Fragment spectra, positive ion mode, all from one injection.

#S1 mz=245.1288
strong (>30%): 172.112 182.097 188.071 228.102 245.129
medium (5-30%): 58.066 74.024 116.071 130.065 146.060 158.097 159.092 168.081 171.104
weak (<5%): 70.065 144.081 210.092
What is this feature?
Composition C14H17N2O2+; not identified further. Class: Harmala alkaloids. (p = 1.00). It comes off at 4.9 min.
Peaks:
  245.129 precursor
  228.102 C14H14NO2+ loss of NH3
  188.071 C11H10NO2+ loss of C3H7N
  182.097 C13H12N+ loss of CH5NO2
  172.112 C12H14N+ loss of C2H3NO2
  171.104 C12H13N+•
  168.081 C12H10N+ loss of C2H7NO2
  159.092 C10H11N2+ loss of C4H6O2
  158.097 C11H12N+ loss of C3H5NO2
  146.060 C9H8NO+ loss of C5H9NO
  144.081 C10H10N+
  130.065 C9H8N+
  116.071 C5H10NO2+
  74.024 C2H4NO2+
  58.066 C3H8N+

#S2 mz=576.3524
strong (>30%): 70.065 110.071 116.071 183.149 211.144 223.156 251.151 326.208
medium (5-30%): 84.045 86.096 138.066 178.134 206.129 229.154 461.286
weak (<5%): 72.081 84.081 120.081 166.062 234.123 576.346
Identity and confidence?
Ion C28H46N7O6+, likely [M+H]+ of C28H45N7O6; structure open. Class: Polypeptides. (p = 1.00). It comes off at 4.9 min.
Structure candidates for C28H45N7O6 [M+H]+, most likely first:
  CC(C)CC(NC(=O)C1CCCN1C(=O)C(CC(C)C)NC(=O)C(N)Cc1cnc[nH]1)C(=O)N1CCCC1C(=O)O 0.30
  CC(C)CC(N)C(=O)NC(Cc1cnc[nH]1)C(=O)N1CCCC1C(=O)NC(CC(C)C)C(=O)N1CCCC1C(=O)O (in silico) 0.04
  none of these 0.66
Peaks:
  576.346 precursor
  461.286 C23H37N6O4+
  251.151 C12H19N4O2+
  223.156 C11H19N4O+
  211.144 C11H19N2O2+
  206.129 C11H16N3O+
  183.149 C10H19N2O+
  178.134 C10H16N3+
  166.062 C7H8N3O2+
  138.066 C6H8N3O+
  116.071 C5H10NO2+
  110.071 C5H8N3+
  86.096 C5H12N+
  84.081 C5H10N+
  84.045 C4H6NO+
  70.065 C4H8N+

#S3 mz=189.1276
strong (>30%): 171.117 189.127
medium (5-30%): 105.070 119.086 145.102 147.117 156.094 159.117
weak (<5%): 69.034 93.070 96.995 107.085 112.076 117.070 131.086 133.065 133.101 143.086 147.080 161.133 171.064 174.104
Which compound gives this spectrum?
Composition C13H17O+; not identified further. (p = 1.00). It comes off at 5.0 min.
Peaks:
  189.127 precursor
  171.117 C13H15+ loss of H2O
  161.133 C12H17+ loss of CO
  159.117 C12H15+ loss of CH2O
  156.094 C12H12+•
  147.117 C11H15+ loss of C2H2O
  147.080 C10H11O+ loss of C3H6
  145.102 C11H13+ loss of C2H4O
  143.086 C11H11+ loss of C2H6O
  133.065 C9H9O+ loss of C4H8
  119.086 C9H11+ loss of C4H6O
  117.070 C9H9+ loss of C4H8O
  105.070 C8H9+ loss of C5H8O
  69.034 C4H5O+

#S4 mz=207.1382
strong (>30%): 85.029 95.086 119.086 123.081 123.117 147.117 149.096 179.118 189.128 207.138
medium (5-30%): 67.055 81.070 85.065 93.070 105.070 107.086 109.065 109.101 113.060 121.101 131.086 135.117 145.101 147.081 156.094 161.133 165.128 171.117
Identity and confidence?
Composition C13H19O2+; not identified further. (p = 1.00). It comes off at 5.0 min.
Peaks:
  207.138 precursor
  189.128 C13H17O+ loss of H2O
  171.117 C13H15+ loss of 2 H2O
  165.128 C11H17O+ loss of C2H2O
  161.133 C12H17+ loss of CH2O2
  156.094 C12H12+•
  149.096 C10H13O+ loss of C3H6O
  147.117 C11H15+ loss of C2H4O2
  147.081 C10H11O+ loss of C3H8O
  145.101 C11H13+ loss of C2H6O2
  135.117 C10H15+ loss of C3H4O2
  131.086 C10H11+ loss of C3H8O2
  123.117 C9H15+ loss of C4H4O2
  123.081 C8H11O+ loss of C5H8O
  121.101 C9H13+ loss of C4H6O2
  119.086 C9H11+ loss of C4H8O2
  113.060 C6H9O2+ loss of C7H10
  109.101 C8H13+ loss of C5H6O2
  109.065 C7H9O+ loss of C6H10O
  107.086 C8H11+
  105.070 C8H9+
  95.086 C7H11+
  93.070 C7H9+
  85.065 C5H9O+
  85.029 C4H5O2+
  81.070 C6H9+
  67.055 C5H7+

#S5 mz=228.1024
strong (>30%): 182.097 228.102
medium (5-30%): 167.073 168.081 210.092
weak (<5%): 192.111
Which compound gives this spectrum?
Composition C14H14NO2+; not identified further. (p = 1.00). It comes off at 5.0 min.
Peaks:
  228.102 precursor
  210.092 C14H12NO+ loss of H2O
  182.097 C13H12N+ loss of CH2O2
  168.081 C12H10N+ loss of C2H4O2

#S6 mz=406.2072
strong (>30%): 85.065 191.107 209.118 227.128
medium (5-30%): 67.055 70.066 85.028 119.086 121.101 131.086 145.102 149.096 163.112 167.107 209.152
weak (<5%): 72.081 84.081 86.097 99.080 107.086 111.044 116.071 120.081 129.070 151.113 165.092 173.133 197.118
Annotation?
Composition C18H32NO9+; not identified further. Class: Fatty Acyls. (p = 1.00). It comes off at 5.0 min.
Peaks:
  227.128 C12H19O4+
  209.118 C12H17O3+
  191.107 C12H15O2+
  167.107 C10H15O2+
  165.092 C10H13O2+
  163.112 C11H15O+
  149.096 C10H13O+
  145.102 C11H13+
  131.086 C10H11+
  121.101 C9H13+
  119.086 C9H11+
  111.044 C6H7O2+
  107.086 C8H11+
  99.080 C6H11O+
  85.065 C5H9O+
  85.028 C4H5O2+
  67.055 C5H7+

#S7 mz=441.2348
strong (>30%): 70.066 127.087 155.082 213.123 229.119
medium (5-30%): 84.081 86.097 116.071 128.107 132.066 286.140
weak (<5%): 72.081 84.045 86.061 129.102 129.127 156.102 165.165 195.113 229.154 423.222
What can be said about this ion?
Ion C20H33N4O7+, likely [M+H]+ of C20H32N4O7; structure open. Class: Polypeptides. (p = 1.00). It comes off at 5.1 min.
Peaks:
  286.140 C12H20N3O5+
  229.119 C10H17N2O4+
  213.123 C10H17N2O3+
  155.082 C7H11N2O2+
  132.066 C5H10NO3+
  129.127 C8H17O+
  128.107 C7H14NO+
  127.087 C6H11N2O+
  116.071 C5H10NO2+
  86.097 C5H12N+
  86.061 C4H8NO+
  84.081 C5H10N+
  84.045 C4H6NO+
  72.081 C4H10N+
  70.066 C4H8N+

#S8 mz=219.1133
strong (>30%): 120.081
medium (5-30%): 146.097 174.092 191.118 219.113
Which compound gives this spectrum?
Composition C12H15N2O2+; not identified further. Class: Carboxylic acids and derivatives. (p = 1.00). It comes off at 5.1 min.
Structure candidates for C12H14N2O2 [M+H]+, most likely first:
  Cyclo(L-Phe-Ala), CC1NC(=O)C(Cc2ccccc2)NC1=O 0.46
  none of these 0.54
Peaks:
  219.113 precursor
  191.118 C11H15N2O+ loss of CO
  174.092 C11H12NO+ loss of CH3NO
  146.097 C10H12N+ loss of C2H3NO2
  120.081 C8H10N+ loss of C4H5NO2

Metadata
Sample origin: Bacteroides thetaiotaomicron
Mass spectrometer: Q Exactive
Sample metadata: method: C18 reverse phase, positive mode, Q Exactive; extract: C18 SPE, methanol-water (1:1); treatment: Fries extract; strain: VPI-5482; time: 72 h; medium: PSB
Data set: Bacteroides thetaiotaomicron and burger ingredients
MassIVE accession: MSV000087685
